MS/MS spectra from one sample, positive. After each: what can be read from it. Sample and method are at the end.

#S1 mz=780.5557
strong (>30%): 184.074 [C5H15NO4P+]
medium (5-30%): 643.531 [C41H71O5+ (C3H8NO3P lost)] 644.524 780.554 [C44H79NO8P+ (precursor)]
weak (<5%): 146.983 185.077 597.487 [C32H70O7P+ (C12H9NO lost)] 713.576
-> C44H79NO8P+; most likely C44H78NO8P as [M+H]+. No structure assigned. Class: Glycerophospholipids. Confidence 0.96. RT 12.9 min.

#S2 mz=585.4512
strong (>30%): 585.452 [C37H61O5+ (precursor)]
medium (5-30%): 109.103 119.087 [C9H11+] 121.102 [C9H13+] 123.118 [C9H15+] 133.102 [C10H13+] 135.117 [C10H15+] 147.116 149.134 [C11H17+] 159.117 [C12H15+] 161.133 [C12H17+] 173.134 [C13H17+] 175.149 [C13H19+] 187.149 [C14H19+] 215.180 [C16H23+] 231.175 [C16H23O+] 233.191 [C16H25O+] 259.206 [C18H27O+] 261.222 [C18H29O+] 307.227 [C19H31O3+] 308.231 309.242 335.259 [C21H35O3+] 337.274 [C21H37O3+] 493.406 [C34H53O2+ (C3H8O3 lost)] 511.415 [C34H55O3+ (C3H6O2 lost)] 567.441 [C37H59O4+ (H2O lost)] 568.443
-> The ion is C37H61O5+. Class: Glycerolipids. Confidence 1.00. RT 9.8 min.

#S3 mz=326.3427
strong (>30%): 284.296 [C18H38NO+ (C3H6 lost)] 326.343 [C21H44NO+ (precursor)]
medium (5-30%): 238.874 266.285 [C18H36N+ (C3H8O lost)] 285.298 324.327
-> The ion is C21H44NO+. Confidence 0.99. RT 9.8 min.
Chance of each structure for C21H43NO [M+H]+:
N-propan-2-yloctadecanamide, CCCCCCCCCCCCCCCCCC(=O)NC(C)C, p=11%
16-methyl-N-propan-2-ylheptadecanamide, CC(C)CCCCCCCCCCCCCCC(=O)NC(C)C, p=7%
none of these, p=82%

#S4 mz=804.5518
strong (>30%): 146.983 [C2H5NaO4P+] 184.075 599.504 621.486 622.490 745.479 [C41H71NaO8P+ (C3H9N lost)] 804.552 [C44H80NNaO8P+ (precursor)]
medium (5-30%): 86.098 [C5H12N+] 164.992 600.507 623.490 746.483 747.483
weak (<5%): 109.104 123.114 147.987 185.076 186.072 263.238 [C18H31O+] 264.238 465.241 502.327 [C24H50NNaO6P+] 524.323 575.498 601.508 659.591 660.602 745.639
-> The ion is C44H80NNaO8P+. Class: Glycerophospholipids. Confidence 0.98. RT 9.5 min.

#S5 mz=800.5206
strong (>30%): 146.982 [C2H5NaO4P+] 184.074 617.455 618.460 741.446 742.449 800.520 [C44H76NNaO8P+ (precursor)]
medium (5-30%): 86.098 164.993 [C2H7NaO5P+] 463.223 [C23H37NaO6P+] 595.473 596.478 619.460 659.599 743.450 796.508 797.508 798.512
weak (<5%): 121.102 185.078 195.003 261.224 464.227 500.309 522.297 597.479 660.607 745.483
-> C44H76NNaO8P+; most likely C44H76NO8P as [M+Na]+. No structure assigned. Class: Glycerophospholipids. Confidence 0.94. RT 9.9 min.

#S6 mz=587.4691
strong (>30%): 587.469 [C37H63O5+ (precursor)]
medium (5-30%): 93.072 95.087 [C7H11+] 109.101 [C8H13+] 121.101 [C9H13+] 123.118 [C9H15+] 133.102 [C10H13+] 137.133 [C10H17+] 147.117 [C11H15+] 149.131 161.132 [C12H17+] 163.152 173.133 [C13H17+] 217.192 233.189 243.212 [C18H27+] 259.207 [C18H27O+] 261.222 [C18H29O+] 307.227 [C19H31O3+] 309.245 [C19H33O3+] 335.260 [C21H35O3+] 337.275 [C21H37O3+] 489.397 [C31H53O4+ (C6H10O lost)] 495.424 [C34H55O2+ (C3H8O3 lost)] 513.434 [C34H57O3+ (C3H6O2 lost)] 558.017 569.459 [C37H61O4+ (H2O lost)] 570.459
-> The ion is C37H63O5+. Class: Glycerolipids. Confidence 0.98. RT 10.1 min.

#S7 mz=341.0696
strong (>30%): 169.100 182.074 [C13H10O+•] 197.097 [C14H13O+ (CH4O6S lost)] 243.101
medium (5-30%): 105.034 [C7H5O+] 129.069 131.085 [C10H11+] 143.085 147.081 [C10H11O+ (C5H6O6S lost)] 154.077 158.073 [C11H10O+•] 159.115 163.076 [C10H11O2+ (C5H6O5S lost)] 171.082 [C12H11O+ (C3H6O6S lost)] 172.090 [C12H12O+•] 173.023 173.096 179.089 183.075 187.112 [C13H15O+ (C2H2O6S lost)] 189.126 198.099 199.112 [C14H15O+ (CH2O6S lost)] 215.109 [C14H15O2+ (CH2O5S lost)] 217.121 225.093 245.117 [C15H17O3+ (O4S lost)] 261.111
-> The ion is C15H17O7S+. Confidence 0.94. RT 3.8 min.
Chance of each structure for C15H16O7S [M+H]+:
C=C1C(=O)OC2C1CCC(C)=C1C(=O)C=C(COS(=O)(=O)O)C12, p=20%
C=C1C(=O)OC2C3C(C)=CC(=O)C3=C(C)CC(OS(=O)(=O)O)C12, p=5%
none of these, p=75%

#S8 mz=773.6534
strong (>30%): 184.074 [C5H15NO4P+] 335.259 [C21H35O3+]
medium (5-30%): 185.077 261.221 [C18H29O+] 336.262 613.483
weak (<5%): 93.070 107.086 109.102 121.100 123.117 133.103 135.118 147.116 159.118 163.147 173.132 243.212 259.205 333.243 337.272 405.266 595.471 596.477 603.535 614.488 757.523 773.654 [C44H90N2O6P+ (precursor)]
-> SM 39:1;O2, C44H89N2O6P, [M+H]+; sphingomyelin by its class-specific fragments. RT 9.6 min.

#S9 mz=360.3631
strong (>30%): 119.086 [C9H11+]
medium (5-30%): 120.090 240.269 [C16H34N+ (C9H12 lost)] 360.363 [C25H46N+ (precursor)]
weak (<5%): 91.054 [C7H7+] 104.063 117.071 119.049 241.272 242.286
-> The ion is C25H46N+. Class: Benzene and substituted derivatives. Confidence 1.00. RT 8.1 min.

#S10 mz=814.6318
strong (>30%): 184.074 [C5H15NO4P+]
medium (5-30%): 185.078 814.635 [C46H89NO8P+ (precursor)]
weak (<5%): 125.001 146.983 519.298 535.294 628.540 631.573 752.530 811.600 812.536 812.608
-> Lipid: PC 38:2 (C46H88NO8P, [M+H]+). Sum composition; the individual chains are not resolved. RT 9.1 min.

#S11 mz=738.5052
strong (>30%): 120.967 164.009 [C2H8NNaO4P+] 306.280 575.507 597.486 [C37H66NaO4+ (C2H8NO4P lost)] 599.502 [C37H68NaO4+ (C2H6NO4P lost)] 695.461 738.505 [C39H74NNaO8P+ (precursor)]
medium (5-30%): 182.019 [C2H10NNaO5P+] 184.073 263.234 [C16H32NaO+] 307.281 337.273 [C19H38NaO3+] 439.219 467.409 [C27H56NaO4+] 576.506 577.519 598.495 [C33H70NNaO4P+ (C6H4O4 lost)] 600.504 601.517 [C37H70NaO4+ (C2H4NO4P lost)] 602.523 603.546 615.501 [C37H68NaO5+ (C2H6NO3P lost)] 696.466 697.471
weak (<5%): 138.979 [C2H4O5P+] 313.273 495.447
-> The ion is C39H74NNaO8P+. Class: Glycerophospholipids. Confidence 0.98. RT 9.3 min.

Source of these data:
Source given for the study: food metagenome
Instrument: maXis
Preparation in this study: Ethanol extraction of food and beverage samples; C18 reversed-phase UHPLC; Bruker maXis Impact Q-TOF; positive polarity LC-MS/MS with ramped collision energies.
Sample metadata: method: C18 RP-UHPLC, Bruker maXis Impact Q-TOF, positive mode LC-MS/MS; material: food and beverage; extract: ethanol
Study: Global Foodomics dataset 3500
